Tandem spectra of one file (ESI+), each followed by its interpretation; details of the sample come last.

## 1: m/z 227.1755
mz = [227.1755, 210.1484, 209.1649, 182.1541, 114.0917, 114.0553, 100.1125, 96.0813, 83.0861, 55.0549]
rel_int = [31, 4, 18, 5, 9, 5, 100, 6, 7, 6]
assignment = ["C12H23N2O2+ precursor", "", "C12H21N2O+ loss of H2O", "C11H20NO+ loss of CH3NO", "C6H12NO+", "C5H8NO2+", "C6H14N+", "C6H10N+", "C6H11+", "C4H7+"]
Annotation: Ion formula C12H23N2O2+; adduct and structure open. Retention 164 s.

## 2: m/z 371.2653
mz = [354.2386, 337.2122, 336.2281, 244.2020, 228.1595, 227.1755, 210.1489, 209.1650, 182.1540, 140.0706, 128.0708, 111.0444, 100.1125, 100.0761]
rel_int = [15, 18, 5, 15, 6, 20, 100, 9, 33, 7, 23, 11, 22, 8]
assignment = ["C18H32N3O4+ loss of NH3", "", "C18H30N3O3+ loss of H2O + NH3", "C12H26N3O2+", "C12H22NO3+", "C12H23N2O2+", "C12H20NO2+", "C12H21N2O+", "C11H20NO+", "C7H10NO2+", "C6H10NO2+", "C6H7O2+", "C6H14N+", "C5H10NO+"]
Annotation: Ion formula C18H35N4O4+; adduct and structure open. Retention 165 s.

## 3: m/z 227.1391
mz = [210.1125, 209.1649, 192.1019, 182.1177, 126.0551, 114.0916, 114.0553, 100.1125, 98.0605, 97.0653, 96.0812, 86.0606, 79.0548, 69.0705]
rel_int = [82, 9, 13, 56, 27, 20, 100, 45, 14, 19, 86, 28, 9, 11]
assignment = ["C11H16NO3+ loss of NH3", "", "C11H14NO2+ loss of H2O + NH3", "C10H16NO2+ loss of CH3NO", "C6H8NO2+", "C6H12NO+", "C5H8NO2+", "C6H14N+", "C5H8NO+", "C6H9O+", "C6H10N+", "C4H8NO+", "C6H7+", "C5H9+"]
Annotation: Ion formula C11H19N2O3+; adduct and structure open. Retention 166 s.

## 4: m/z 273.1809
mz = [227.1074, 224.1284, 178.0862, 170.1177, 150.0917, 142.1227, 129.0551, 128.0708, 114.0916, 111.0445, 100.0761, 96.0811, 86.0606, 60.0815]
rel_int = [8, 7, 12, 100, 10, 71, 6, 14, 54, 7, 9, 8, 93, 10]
assignment = ["", "C12H18NO3+ loss of CH7NO", "C10H12NO2+ loss of C3H13NO2", "C9H16NO2+", "C9H12NO+", "C8H16NO+", "C6H9O3+", "C6H10NO2+", "C6H12NO+", "C6H7O2+", "C5H10NO+", "C6H10N+", "C4H8NO+", "C3H10N+"]
Annotation: Likely formula C13H24N2O4 ([M+H]+, ion C13H25N2O4+). Retention 167 s.

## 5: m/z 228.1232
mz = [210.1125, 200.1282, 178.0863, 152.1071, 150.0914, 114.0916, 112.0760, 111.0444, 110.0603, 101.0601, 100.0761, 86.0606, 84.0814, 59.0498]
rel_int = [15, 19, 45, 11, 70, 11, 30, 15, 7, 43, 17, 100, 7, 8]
assignment = ["C11H16NO3+ loss of H2O", "C10H18NO3+ loss of CO", "C10H12NO2+ loss of CH6O2", "C9H14NO+ loss of C2H4O3", "C9H12NO+ loss of C2H6O3", "C6H12NO+", "C6H10NO+", "C6H7O2+", "C6H8NO+", "C5H9O2+", "C5H10NO+", "C4H8NO+", "C5H10N+", "C3H7O+"]
Annotation: Ion formula C11H18NO4+; adduct and structure open. Retention 169 s.

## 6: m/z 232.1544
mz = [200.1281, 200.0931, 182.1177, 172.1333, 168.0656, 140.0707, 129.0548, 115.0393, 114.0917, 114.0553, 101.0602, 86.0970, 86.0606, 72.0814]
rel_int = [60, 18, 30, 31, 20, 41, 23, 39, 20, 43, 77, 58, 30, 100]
assignment = ["C10H18NO3+ loss of CH4O", "", "C10H16NO2+ loss of CH6O2", "C9H18NO2+ loss of C2H4O2", "", "", "C6H9O3+", "C5H7O3+", "C6H12NO+", "C5H8NO2+", "C5H9O2+", "C5H12N+", "C4H8NO+", "C4H10N+"]
Annotation: Ion formula C11H22NO4+; adduct and structure open. Retention 169 s.

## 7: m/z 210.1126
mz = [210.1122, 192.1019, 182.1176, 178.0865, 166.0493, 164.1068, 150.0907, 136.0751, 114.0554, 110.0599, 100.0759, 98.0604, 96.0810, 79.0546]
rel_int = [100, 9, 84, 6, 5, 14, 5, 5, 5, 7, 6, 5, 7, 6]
assignment = ["C11H16NO3+ precursor", "C11H14NO2+ loss of H2O", "C10H16NO2+ loss of CO", "C10H12NO2+ loss of CH4O", "", "C10H14NO+ loss of CH2O2", "", "C8H10NO+ loss of C3H6O2", "C5H8NO2+ loss of C6H8O", "C6H8NO+", "C5H10NO+", "C5H8NO+", "C6H10N+", "C6H7+"]
Annotation: Ion formula C11H16NO3+; adduct and structure open. Retention 171 s.

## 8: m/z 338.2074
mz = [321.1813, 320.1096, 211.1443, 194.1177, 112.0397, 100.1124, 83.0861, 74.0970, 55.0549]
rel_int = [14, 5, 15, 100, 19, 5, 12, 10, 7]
assignment = ["C17H25N2O4+ loss of NH3", "", "C11H19N2O2+", "C11H16NO2+", "C5H6NO2+", "C6H14N+", "C6H11+", "C4H12N+", "C4H7+"]
Annotation: Ion formula C17H28N3O4+; adduct and structure open. Retention 171 s.

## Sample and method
Source given for the study: environmental samples
Instrument: Q Exactive HF
Preparation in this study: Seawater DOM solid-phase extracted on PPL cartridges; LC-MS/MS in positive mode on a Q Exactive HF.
Material: seawater dissolved organic matter
Method: LC-MS/MS positive mode, Q Exactive HF
Setting: incubation experiment E1
Extract: PPL solid-phase extraction
Dataset: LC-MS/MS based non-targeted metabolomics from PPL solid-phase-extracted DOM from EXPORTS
Tags: DOM, LC-MS/MS
Accession: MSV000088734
